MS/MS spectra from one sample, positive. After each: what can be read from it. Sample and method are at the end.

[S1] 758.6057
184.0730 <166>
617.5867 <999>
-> Ion formula C43H85NO7P+; adduct and structure open. Class: Glycerophospholipids. Estimated probability 0.98. Elutes at 485 s.

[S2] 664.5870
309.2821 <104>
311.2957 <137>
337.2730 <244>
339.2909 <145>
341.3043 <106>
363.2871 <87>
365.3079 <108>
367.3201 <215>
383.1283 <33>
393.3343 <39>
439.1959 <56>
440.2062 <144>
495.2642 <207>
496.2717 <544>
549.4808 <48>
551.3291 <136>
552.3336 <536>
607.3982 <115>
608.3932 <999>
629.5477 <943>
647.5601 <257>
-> [M+NH4]+ of DG 38:3, C41H74O5 (rule-based lipid annotation). Sum composition; the individual chains are not resolved. Elutes at 494 s.

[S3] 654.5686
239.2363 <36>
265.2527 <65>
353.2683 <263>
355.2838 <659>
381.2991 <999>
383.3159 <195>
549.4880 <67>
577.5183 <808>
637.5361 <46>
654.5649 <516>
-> C39H76NO6+; most likely C39H72O6 as [M+NH4]+. No structure assigned. Class: Glycerolipids. Estimated probability 0.97. Elutes at 504 s.

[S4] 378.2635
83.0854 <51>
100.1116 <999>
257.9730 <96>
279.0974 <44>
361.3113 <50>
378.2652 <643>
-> C22H36NO4+; most likely C22H35NO4 as [M+H]+. No structure assigned. Class: Benzene and substituted derivatives. Estimated probability 0.92. Elutes at 506 s.

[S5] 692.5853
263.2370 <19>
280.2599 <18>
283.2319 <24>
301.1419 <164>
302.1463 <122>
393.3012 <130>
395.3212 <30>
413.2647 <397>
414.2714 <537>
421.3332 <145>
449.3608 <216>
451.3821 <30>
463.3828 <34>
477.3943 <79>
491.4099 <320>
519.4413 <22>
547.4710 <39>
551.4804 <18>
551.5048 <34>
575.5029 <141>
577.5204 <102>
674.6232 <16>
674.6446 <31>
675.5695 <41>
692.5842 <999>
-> Lipid: TG 39:3 (C42H74O6, [M+NH4]+). Elutes at 507 s.

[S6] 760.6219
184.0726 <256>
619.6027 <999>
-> Ion formula C43H87NO7P+; adduct and structure open. Class: Glycerophospholipids. Estimated probability 0.96. Elutes at 507 s.

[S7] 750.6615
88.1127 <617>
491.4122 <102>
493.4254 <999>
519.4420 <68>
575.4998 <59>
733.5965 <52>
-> Ion formula C46H88NO6+; adduct and structure open. Class: Glycerolipids. Estimated probability 0.97. Elutes at 510 s.

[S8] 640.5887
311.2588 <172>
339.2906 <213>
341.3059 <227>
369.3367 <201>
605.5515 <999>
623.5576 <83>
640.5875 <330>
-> Ion formula C39H78NO5+; adduct and structure open. Class: Glycerolipids. Estimated probability 1.00. Elutes at 512 s.

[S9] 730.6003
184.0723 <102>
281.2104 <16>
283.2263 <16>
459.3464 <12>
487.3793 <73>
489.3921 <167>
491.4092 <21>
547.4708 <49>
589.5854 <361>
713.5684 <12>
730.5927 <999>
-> Level 4: C45H80NO6+. Elutes at 515 s.

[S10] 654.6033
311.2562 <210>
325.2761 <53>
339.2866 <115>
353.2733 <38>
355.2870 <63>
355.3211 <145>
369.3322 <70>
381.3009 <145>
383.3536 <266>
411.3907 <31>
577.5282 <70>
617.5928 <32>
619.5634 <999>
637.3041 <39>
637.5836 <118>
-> Fragments are those of a diacylglycerol. Mass fits DG 37:1, C40H76O5, as [M+NH4]+. Elutes at 524 s.

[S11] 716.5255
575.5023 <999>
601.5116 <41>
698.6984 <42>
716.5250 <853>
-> phosphatidylethanolamine; PE 34:2; C39H74NO8P; [M+H]+. Elutes at 526 s.

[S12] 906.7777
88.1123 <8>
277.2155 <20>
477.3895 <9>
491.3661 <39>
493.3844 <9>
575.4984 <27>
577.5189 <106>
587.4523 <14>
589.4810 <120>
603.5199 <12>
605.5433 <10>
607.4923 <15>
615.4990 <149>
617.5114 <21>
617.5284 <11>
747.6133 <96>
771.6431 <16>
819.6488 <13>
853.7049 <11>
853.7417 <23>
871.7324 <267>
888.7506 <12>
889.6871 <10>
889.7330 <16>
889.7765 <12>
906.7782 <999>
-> Tentative composition C55H104NO8+. Elutes at 528 s.

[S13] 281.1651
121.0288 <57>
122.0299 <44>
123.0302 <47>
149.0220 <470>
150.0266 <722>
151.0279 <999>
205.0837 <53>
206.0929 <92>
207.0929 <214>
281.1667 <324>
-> No confident match or formula. Elutes at 529 s.

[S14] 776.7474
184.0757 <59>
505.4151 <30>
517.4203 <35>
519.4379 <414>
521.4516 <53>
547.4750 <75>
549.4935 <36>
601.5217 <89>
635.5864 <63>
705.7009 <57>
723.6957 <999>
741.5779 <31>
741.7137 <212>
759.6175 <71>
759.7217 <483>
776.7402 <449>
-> Not annotated. Elutes at 530 s.

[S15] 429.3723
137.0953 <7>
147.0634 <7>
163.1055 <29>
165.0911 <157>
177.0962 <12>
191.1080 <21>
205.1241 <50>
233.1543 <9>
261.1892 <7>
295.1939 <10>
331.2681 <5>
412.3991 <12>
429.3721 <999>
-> Ion formula C29H49O2+; adduct and structure open. Estimated probability 0.98. Elutes at 531 s.

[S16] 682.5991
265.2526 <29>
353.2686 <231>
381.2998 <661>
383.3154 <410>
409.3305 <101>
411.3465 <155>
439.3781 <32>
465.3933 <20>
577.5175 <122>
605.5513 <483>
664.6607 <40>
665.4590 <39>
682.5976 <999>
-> Tentative composition C41H80NO6+. Elutes at 532 s.

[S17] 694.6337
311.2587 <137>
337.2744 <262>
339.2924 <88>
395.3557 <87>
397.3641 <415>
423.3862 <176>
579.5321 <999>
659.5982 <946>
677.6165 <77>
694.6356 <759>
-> diacylglycerol; DG 40:2; C43H80O5; [M+NH4]+. Elutes at 539 s.

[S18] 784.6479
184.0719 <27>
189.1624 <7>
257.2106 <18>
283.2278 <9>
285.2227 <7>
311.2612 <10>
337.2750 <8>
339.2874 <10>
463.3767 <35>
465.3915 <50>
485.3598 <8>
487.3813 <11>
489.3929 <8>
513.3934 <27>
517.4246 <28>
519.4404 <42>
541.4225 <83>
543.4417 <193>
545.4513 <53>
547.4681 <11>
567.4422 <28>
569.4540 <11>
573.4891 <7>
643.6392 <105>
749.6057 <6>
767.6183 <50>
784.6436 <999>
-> Level 3: TG 46:6 | C49H82O6 | [M+NH4]+. Elutes at 542 s.

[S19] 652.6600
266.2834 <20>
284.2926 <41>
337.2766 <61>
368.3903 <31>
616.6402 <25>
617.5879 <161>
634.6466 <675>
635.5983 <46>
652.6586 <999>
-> C42H85NO3, [M+H]+: Cer 42:0;O2 or an isomer (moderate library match). (ceramide). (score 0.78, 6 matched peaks). Elutes at 544 s.

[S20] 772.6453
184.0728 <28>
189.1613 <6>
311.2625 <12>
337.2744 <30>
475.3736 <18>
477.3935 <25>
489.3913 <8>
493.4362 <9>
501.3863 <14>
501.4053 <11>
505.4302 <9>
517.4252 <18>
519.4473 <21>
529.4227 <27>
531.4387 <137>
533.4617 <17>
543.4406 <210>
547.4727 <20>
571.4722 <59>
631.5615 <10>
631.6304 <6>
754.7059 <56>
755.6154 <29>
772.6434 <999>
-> Level 3: TG 45:5 | C48H82O6 | [M+NH4]+. Elutes at 544 s.

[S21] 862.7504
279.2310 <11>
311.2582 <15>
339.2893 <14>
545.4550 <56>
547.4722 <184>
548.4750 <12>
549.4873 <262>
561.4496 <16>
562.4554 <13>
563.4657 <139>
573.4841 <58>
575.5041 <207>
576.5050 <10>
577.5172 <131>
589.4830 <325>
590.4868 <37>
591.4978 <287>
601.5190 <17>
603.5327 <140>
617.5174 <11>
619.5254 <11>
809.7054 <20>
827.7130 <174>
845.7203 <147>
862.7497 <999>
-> Ion formula C53H100NO7+; adduct and structure open. Class: Glycerolipids. Estimated probability 1.00. Elutes at 545 s.

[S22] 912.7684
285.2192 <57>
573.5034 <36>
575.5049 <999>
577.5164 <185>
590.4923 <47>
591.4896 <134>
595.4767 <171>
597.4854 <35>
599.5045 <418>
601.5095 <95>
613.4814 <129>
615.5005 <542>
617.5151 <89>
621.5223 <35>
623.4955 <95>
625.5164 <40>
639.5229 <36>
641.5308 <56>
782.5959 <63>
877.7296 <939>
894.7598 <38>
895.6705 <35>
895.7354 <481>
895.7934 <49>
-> Ion formula C57H102NO7+; adduct and structure open. Class: Glycerolipids. Estimated probability 0.98. Elutes at 546 s.

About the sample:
Source: Aedes albopictus
Method: QTOF positive mode
Treatment: short day photoperiod (8h light:16h dark), diapause
Material: eggs
Time: 11 days post-oviposition
Project: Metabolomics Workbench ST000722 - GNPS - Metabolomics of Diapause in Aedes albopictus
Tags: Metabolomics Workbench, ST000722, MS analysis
